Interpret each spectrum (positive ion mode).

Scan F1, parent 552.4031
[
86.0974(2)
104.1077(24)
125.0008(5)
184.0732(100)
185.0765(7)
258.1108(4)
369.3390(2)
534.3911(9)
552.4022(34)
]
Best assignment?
[M+H]+ of LPC 20:0, C28H58NO7P (rule-based lipid annotation). Elutes at 8.3 min.
Fragment ions: 104.1077 C5H14NO+ | 125.0008 C2H6O4P+ | 184.0732 C5H15NO4P+ | 534.3911 C28H57NO6P+ (loss of H2O) | 552.4022 C28H59NO7P+ (precursor)

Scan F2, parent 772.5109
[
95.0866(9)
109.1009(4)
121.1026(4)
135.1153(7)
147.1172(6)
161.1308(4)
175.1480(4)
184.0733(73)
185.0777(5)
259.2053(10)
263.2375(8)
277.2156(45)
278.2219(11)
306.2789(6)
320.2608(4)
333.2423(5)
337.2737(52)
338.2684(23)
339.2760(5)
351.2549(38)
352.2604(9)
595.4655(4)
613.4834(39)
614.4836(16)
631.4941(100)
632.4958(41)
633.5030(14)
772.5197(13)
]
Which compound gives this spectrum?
Composition C41H75NO10P+; not identified further. Class: Glycerophospholipids. (p = 0.93). Elutes at 8.4 min.
Fragment ions: 95.0866 C7H11+ | 147.1172 C11H15+ | 184.0733 C5H15NO4P+ | 259.2053 C18H27O+ | 263.2375 C18H31O+ | 277.2156 C18H29O2+ | 306.2789 C20H36NO+ | 333.2423 C21H33O3+ | 337.2737 C21H37O3+ | 338.2684 C20H36NO3+ | 351.2549 C21H35O4+ | 614.4836 C39H67O3P+• | 631.4941 C39H67O6+ | 633.5030 C39H70O4P+ | 772.5197 C41H75NO10P+ (precursor)

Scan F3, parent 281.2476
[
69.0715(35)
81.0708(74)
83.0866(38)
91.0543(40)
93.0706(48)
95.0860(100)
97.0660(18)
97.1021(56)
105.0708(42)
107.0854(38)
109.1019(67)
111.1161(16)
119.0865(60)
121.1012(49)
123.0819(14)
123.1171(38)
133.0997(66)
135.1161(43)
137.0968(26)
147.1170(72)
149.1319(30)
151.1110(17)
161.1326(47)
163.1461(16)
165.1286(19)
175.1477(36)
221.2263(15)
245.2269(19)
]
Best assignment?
Composition C18H33O2+; not identified further. Class: Fatty Acyls. (p = 1.00). Elutes at 8.6 min.
Fragment ions: 81.0708 C6H9+ | 83.0866 C6H11+ | 91.0543 C7H7+ | 93.0706 C7H9+ | 95.0860 C7H11+ | 97.1021 C7H13+ | 105.0708 C8H9+ | 107.0854 C8H11+ | 109.1019 C8H13+ | 111.1161 C8H15+ | 119.0865 C9H11+ | 121.1012 C9H13+ | 123.1171 C9H15+ | 137.0968 C9H13O+ | 147.1170 C11H15+ | 149.1319 C11H17+ | 165.1286 C11H17O+ | 221.2263 C16H29+ (loss of C2H4O2) | 245.2269 C18H29+ (loss of 2 H2O)

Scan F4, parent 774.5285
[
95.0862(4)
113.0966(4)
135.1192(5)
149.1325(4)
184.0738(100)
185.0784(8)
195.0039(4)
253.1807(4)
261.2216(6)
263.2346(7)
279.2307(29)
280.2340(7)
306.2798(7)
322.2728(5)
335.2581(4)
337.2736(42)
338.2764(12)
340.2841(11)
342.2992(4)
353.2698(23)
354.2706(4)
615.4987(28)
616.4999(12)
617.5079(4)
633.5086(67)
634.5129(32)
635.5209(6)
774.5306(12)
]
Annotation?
Composition C41H77NO10P+; not identified further. Class: Glycerophospholipids. (p = 0.98). Elutes at 8.7 min.
Fragment ions: 95.0862 C7H11+ | 113.0966 C7H13O+ | 149.1325 C11H17+ | 184.0738 C5H15NO4P+ | 261.2216 C18H29O+ | 306.2798 C20H36NO+ | 335.2581 C21H35O3+ | 337.2736 C21H37O3+ | 340.2841 C20H38NO3+ | 353.2698 C21H37O4+ | 615.4987 C39H67O5+ | 617.5079 C39H70O3P+ | 633.5086 C39H69O6+ | 635.5209 C39H72O4P+ | 774.5306 C41H77NO10P+ (precursor)

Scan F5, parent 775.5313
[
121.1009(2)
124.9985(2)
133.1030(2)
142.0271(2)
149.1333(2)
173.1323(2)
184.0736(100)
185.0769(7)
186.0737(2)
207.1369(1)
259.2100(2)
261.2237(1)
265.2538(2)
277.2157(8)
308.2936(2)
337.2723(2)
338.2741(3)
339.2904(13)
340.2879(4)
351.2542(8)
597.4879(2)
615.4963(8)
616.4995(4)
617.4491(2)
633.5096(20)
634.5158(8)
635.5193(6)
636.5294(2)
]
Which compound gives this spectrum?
Unknown. Elutes at 8.8 min.

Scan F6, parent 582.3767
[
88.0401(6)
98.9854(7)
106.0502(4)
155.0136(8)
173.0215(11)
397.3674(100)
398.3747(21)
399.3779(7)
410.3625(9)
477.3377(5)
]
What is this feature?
Composition C28H57NO9P+; not identified further. Class: Glycerophospholipids. (p = 0.99). Elutes at 8.8 min.
Fragment ions: 88.0401 C3H6NO2+ | 173.0215 C3H10O6P+ | 397.3674 C25H49O3+ | 410.3625 C25H48NO3+

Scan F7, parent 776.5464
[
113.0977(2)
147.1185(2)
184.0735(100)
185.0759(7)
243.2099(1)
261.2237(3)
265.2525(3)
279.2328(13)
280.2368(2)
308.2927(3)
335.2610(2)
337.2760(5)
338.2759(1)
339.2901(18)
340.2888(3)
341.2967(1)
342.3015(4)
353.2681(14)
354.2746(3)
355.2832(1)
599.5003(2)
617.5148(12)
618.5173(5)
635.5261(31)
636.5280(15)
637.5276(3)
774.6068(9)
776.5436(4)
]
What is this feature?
Composition C41H79NO10P+; not identified further. Class: Glycerophospholipids. (p = 0.99). Elutes at 9.0 min.
Fragment ions: 184.0735 C5H15NO4P+ | 279.2328 C18H31O2+ | 337.2760 C21H37O3+ | 339.2901 C21H39O3+ | 353.2681 C21H37O4+ | 617.5148 C39H69O5+ | 635.5261 C39H71O6+ | 776.5436 C41H79NO10P+ (precursor)

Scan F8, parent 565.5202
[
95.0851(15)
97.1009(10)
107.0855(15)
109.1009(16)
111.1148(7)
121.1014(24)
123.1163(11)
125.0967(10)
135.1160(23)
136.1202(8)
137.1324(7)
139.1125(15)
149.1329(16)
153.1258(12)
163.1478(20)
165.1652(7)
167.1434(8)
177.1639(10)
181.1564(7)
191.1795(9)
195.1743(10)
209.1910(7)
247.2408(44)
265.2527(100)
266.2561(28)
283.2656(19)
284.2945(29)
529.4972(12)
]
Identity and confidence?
Composition C36H69O4+; not identified further. Class: Fatty Acyls. (p = 1.00). Elutes at 9.0 min.
Fragment ions: 95.0851 C7H11+ | 97.1009 C7H13+ | 107.0855 C8H11+ | 109.1009 C8H13+ | 121.1014 C9H13+ | 123.1163 C9H15+ | 125.0967 C8H13O+ | 137.1324 C10H17+ | 139.1125 C9H15O+ | 149.1329 C11H17+ | 163.1478 C12H19+ | 167.1434 C11H19O+ | 177.1639 C13H21+ | 191.1795 C14H23+ | 195.1743 C13H23O+ | 209.1910 C14H25O+ | 265.2527 C18H33O+ | 529.4972 C36H65O2+ (loss of 2 H2O)

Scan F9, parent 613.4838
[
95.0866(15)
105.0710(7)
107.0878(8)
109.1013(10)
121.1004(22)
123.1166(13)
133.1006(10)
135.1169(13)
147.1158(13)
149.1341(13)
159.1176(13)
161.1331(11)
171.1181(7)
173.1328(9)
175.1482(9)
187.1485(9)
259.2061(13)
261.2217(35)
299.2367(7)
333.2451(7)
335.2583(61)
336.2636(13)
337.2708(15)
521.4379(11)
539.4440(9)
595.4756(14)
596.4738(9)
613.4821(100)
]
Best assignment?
Ion C39H65O5+, likely [M+H]+ of C39H64O5; structure open. Class: Glycerolipids. (p = 0.94). Elutes at 9.2 min.
Fragment ions: 95.0866 C7H11+ | 105.0710 C8H9+ | 109.1013 C8H13+ | 123.1166 C9H15+ | 133.1006 C10H13+ | 135.1169 C10H15+ | 159.1176 C12H15+ | 161.1331 C12H17+ | 171.1181 C13H15+ | 173.1328 C13H17+ | 175.1482 C13H19+ | 187.1485 C14H19+ | 259.2061 C18H27O+ | 261.2217 C18H29O+ | 299.2367 C21H31O+ | 335.2583 C21H35O3+ | 521.4379 C36H57O2+ (loss of C3H8O3) | 595.4756 C39H63O4+ (loss of H2O) | 613.4821 C39H65O5+ (precursor)

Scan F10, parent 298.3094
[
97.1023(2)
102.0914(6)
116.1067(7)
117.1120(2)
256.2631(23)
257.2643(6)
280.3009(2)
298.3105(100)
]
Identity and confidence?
Ion C19H40NO+, likely [M+H]+ of C19H39NO; structure open. Class: Fatty Acyls. (p = 0.90). Elutes at 9.3 min.
Fragment ions: 97.1023 C7H13+ | 102.0914 C5H12NO+ | 116.1067 C6H14NO+ | 256.2631 C16H34NO+ (loss of C3H6) | 280.3009 C19H38N+ (loss of H2O) | 298.3105 C19H40NO+ (precursor)

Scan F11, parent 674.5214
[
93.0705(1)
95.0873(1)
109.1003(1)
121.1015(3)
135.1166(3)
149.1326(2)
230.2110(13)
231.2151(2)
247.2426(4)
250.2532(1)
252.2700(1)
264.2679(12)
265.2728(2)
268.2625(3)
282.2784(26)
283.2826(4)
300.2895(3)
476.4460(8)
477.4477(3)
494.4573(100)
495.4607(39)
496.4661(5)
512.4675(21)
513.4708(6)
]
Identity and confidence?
Ion C37H72NO9+, likely [M+H]+ of C37H71NO9; structure open. Class: Sphingolipids. (p = 0.98). Elutes at 9.3 min.
Fragment ions: 230.2110 C13H28NO2+ | 264.2679 C18H34N+ | 282.2784 C18H36NO+ | 476.4460 C31H58NO2+ | 494.4573 C31H60NO3+ | 512.4675 C31H62NO4+

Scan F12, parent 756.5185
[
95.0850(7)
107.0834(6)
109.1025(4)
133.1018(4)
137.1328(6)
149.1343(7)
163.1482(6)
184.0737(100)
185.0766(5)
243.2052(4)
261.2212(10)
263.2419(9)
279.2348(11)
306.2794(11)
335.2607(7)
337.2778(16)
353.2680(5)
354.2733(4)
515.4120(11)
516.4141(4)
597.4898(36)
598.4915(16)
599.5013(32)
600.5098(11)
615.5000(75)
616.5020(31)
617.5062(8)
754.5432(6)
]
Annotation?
Composition C41H75NO9P+; not identified further. Class: Glycerophospholipids. (p = 1.00). Elutes at 9.6 min.
Fragment ions: 95.0850 C7H11+ | 133.1018 C10H13+ | 137.1328 C10H17+ | 163.1482 C12H19+ | 184.0737 C5H15NO4P+ | 261.2212 C18H29O+ | 306.2794 C20H36NO+ | 337.2778 C24H35N+• | 353.2680 C21H37O4+ | 515.4120 C33H55O4+ | 600.5098 C35H71NO4P+ | 615.5000 C39H67O5+

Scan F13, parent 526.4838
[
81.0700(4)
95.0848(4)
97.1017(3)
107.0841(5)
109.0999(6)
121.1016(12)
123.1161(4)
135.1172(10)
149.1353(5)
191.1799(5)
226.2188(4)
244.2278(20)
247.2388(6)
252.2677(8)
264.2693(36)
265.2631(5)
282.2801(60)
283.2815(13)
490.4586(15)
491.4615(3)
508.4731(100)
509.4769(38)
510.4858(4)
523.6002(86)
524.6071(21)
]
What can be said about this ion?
Composition C32H64NO4+; not identified further. Class: Sphingolipids. (p = 1.00). Elutes at 9.6 min.
Fragment ions: 121.1016 C9H13+ | 135.1172 C10H15+ | 191.1799 C14H23+ | 244.2278 C14H30NO2+ | 264.2693 C18H34N+ | 282.2801 C18H36NO+ | 508.4731 C32H62NO3+ (loss of H2O)

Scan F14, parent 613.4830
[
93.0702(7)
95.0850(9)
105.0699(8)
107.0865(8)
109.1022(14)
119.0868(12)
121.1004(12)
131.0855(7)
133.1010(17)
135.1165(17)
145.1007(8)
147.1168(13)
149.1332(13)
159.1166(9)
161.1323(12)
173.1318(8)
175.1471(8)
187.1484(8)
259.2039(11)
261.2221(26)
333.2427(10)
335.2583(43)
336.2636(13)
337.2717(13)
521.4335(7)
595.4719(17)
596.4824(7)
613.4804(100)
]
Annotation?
Ion C39H65O5+, likely [M+H]+ of C39H64O5; structure open. (p = 0.95). Elutes at 9.6 min.
Fragment ions: 93.0702 C7H9+ | 95.0850 C7H11+ | 105.0699 C8H9+ | 107.0865 C8H11+ | 109.1022 C8H13+ | 119.0868 C9H11+ | 131.0855 C10H11+ | 133.1010 C10H13+ | 135.1165 C10H15+ | 145.1007 C11H13+ | 147.1168 C11H15+ | 149.1332 C11H17+ | 159.1166 C12H15+ | 161.1323 C12H17+ | 187.1484 C14H19+ | 261.2221 C18H29O+ | 333.2427 C21H33O3+ | 335.2583 C21H35O3+ | 595.4719 C39H63O4+ (loss of H2O) | 596.4824 C39H64O4+• | 613.4804 C39H65O5+ (precursor)

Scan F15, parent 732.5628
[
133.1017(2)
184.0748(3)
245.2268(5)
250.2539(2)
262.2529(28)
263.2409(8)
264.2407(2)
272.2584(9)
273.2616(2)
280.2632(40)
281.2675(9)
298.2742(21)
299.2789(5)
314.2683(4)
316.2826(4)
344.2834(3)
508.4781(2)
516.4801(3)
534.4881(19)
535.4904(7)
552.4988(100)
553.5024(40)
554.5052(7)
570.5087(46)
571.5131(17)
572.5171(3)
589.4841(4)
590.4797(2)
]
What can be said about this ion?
Ion C40H78NO10+, likely [M+H]+ of C40H77NO10; structure open. Class: Sphingolipids. (p = 0.99). Elutes at 9.6 min.
Fragment ions: 245.2268 C18H29+ | 262.2529 C18H32N+ | 272.2584 C16H34NO2+ | 280.2632 C18H34NO+ | 298.2742 C18H36NO2+ | 534.4881 C34H64NO3+ | 552.4988 C34H66NO4+ | 570.5087 C34H68NO5+

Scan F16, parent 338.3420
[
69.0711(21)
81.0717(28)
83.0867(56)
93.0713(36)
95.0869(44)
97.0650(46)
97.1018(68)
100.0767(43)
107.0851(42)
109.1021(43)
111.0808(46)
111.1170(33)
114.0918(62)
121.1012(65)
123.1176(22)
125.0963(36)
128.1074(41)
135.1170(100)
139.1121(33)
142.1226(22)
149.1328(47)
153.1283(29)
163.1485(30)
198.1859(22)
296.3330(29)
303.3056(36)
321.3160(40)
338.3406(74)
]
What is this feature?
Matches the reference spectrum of FA 22:1 amide: C22H43NO, ion [M+H]+. Elutes at 9.7 min.
Fragment ions: 83.0867 C6H11+ | 97.0650 C6H9O+ | 97.1018 C7H13+ | 100.0767 C5H10NO+ | 107.0851 C8H11+ | 109.1021 C8H13+ | 111.0808 C7H11O+ | 111.1170 C8H15+ | 114.0918 C6H12NO+ | 121.1012 C9H13+ | 123.1176 C9H15+ | 125.0963 C8H13O+ | 128.1074 C7H14NO+ | 135.1170 C10H15+ | 139.1121 C9H15O+ | 142.1226 C8H16NO+ | 149.1328 C11H17+ | 153.1283 C10H17O+ | 163.1485 C12H19+ | 198.1859 C12H24NO+ | 303.3056 C22H39+ (loss of H2O + NH3) | 321.3160 C22H41O+ (loss of NH3) | 338.3406 C22H44NO+ (precursor)

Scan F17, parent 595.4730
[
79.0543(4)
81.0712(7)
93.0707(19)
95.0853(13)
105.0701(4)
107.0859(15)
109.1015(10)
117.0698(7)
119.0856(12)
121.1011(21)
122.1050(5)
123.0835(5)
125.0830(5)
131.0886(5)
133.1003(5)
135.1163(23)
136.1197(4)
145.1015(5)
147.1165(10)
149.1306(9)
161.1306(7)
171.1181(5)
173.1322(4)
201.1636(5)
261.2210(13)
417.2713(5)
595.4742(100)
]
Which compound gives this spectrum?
Composition C39H63O4+; not identified further. (p = 0.98). Elutes at 9.8 min.
Fragment ions: 79.0543 C6H7+ | 93.0707 C7H9+ | 95.0853 C7H11+ | 105.0701 C8H9+ | 107.0859 C8H11+ | 109.1015 C8H13+ | 117.0698 C9H9+ | 119.0856 C9H11+ | 121.1011 C9H13+ | 135.1163 C10H15+ | 145.1015 C11H13+ | 147.1165 C11H15+ | 171.1181 C13H15+ | 173.1322 C13H17+ | 201.1636 C15H21+ | 261.2210 C18H29O+ | 595.4742 C39H63O4+ (precursor)

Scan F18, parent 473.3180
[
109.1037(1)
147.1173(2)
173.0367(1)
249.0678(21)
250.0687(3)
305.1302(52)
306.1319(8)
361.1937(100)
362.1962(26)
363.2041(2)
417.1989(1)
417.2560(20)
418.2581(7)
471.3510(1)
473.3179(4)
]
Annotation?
Ion C29H46O3P+, likely [M+H]+ of C29H45O3P; structure open. Class: Benzene and substituted derivatives. (p = 0.94). Elutes at 9.8 min.
Fragment ions: 249.0678 C13H14O3P+ | 305.1302 C17H22O3P+ | 361.1937 C21H30O3P+ | 417.2560 C25H38O3P+ (loss of C4H8) | 473.3179 C29H46O3P+ (precursor)
Structure candidates for C29H45O3P [M+H]+, most likely first: CC(C)(C)c1ccc(OP(C)(=O)Oc2ccc(C(C)(C)C)cc2C(C)(C)C)c(C(C)(C)C)c1 (25%) | bis(2,4-ditert-butylphenyl) methyl phosphite, COP(Oc1ccc(C(C)(C)C)cc1C(C)(C)C)Oc1ccc(C(C)(C)C)cc1C(C)(C)C (14%) | Cc1cc(C(C)(C)C)c(OP(O)Oc2ccc(C(C)(C)C)cc2C(C)(C)C)c(C(C)(C)C)c1 (11%) | something else (50%)

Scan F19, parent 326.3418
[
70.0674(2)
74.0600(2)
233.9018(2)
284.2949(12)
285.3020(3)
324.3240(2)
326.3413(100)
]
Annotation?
Composition C21H44NO+; not identified further. (p = 0.98). Elutes at 9.8 min.
Fragment ions: 74.0600 C3H8NO+ | 284.2949 C18H38NO+ (loss of C3H6) | 326.3413 C21H44NO+ (precursor)

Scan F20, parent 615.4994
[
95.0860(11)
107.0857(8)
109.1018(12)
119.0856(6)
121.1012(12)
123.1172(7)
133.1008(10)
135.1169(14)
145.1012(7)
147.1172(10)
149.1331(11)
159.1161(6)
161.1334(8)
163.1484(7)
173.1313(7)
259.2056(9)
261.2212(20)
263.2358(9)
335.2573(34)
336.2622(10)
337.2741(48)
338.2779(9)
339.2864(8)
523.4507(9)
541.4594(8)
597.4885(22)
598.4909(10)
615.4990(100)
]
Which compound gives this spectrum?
Ion formula probably C39H67O5+. Elutes at 9.9 min.
Fragment ions: 95.0860 C7H11+ | 107.0857 C8H11+ | 109.1018 C8H13+ | 119.0856 C9H11+ | 121.1012 C9H13+ | 123.1172 C9H15+ | 133.1008 C10H13+ | 135.1169 C10H15+ | 145.1012 C11H13+ | 147.1172 C11H15+ | 149.1331 C11H17+ | 161.1334 C12H17+ | 163.1484 C12H19+ | 259.2056 C18H27O+ | 261.2212 C18H29O+ | 335.2573 C21H35O3+ | 337.2741 C21H37O3+ | 523.4507 C36H59O2+ (loss of C3H8O3) | 597.4885 C39H65O4+ (loss of H2O) | 615.4990 C39H67O5+ (precursor)

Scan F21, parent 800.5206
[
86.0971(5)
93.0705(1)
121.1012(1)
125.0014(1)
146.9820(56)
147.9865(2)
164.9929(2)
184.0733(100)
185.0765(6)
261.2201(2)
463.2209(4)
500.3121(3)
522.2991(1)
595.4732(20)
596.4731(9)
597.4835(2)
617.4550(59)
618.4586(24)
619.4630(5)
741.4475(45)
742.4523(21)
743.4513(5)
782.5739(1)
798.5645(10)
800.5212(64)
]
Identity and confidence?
Composition C44H76NNaO8P+; not identified further. Class: Glycerophospholipids. (p = 0.98). Elutes at 10.0 min.
Fragment ions: 86.0971 C5H12N+ | 146.9820 C2H5NaO4P+ | 741.4475 C41H67NaO8P+ (loss of C3H9N) | 800.5212 C44H76NNaO8P+ (precursor)

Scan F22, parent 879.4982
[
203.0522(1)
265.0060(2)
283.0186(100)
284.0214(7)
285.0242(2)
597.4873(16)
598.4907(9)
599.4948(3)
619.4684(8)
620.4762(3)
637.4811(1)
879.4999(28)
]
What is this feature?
[M+Na]+ of PI 36:5, C45H77O13P. (p = 0.96). Elutes at 10.1 min.
Fragment ions: 283.0186 C6H13NaO9P+ | 879.4999 C45H77NaO13P+ (precursor)

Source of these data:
Source given for the study: food metagenome
MS platform: maXis
Sample: method: C18 reverse phase UHPLC, ESI positive, Bruker maXis impact HD; extract: ethanol-water (19:1); setting: solid material, frozen; food category: food_source_plant; material: Lentils_dry_cooked_NS_as_to_fat_added_in_cooking
Project: GFOP - Food - Beverage - Data set 1
Tags: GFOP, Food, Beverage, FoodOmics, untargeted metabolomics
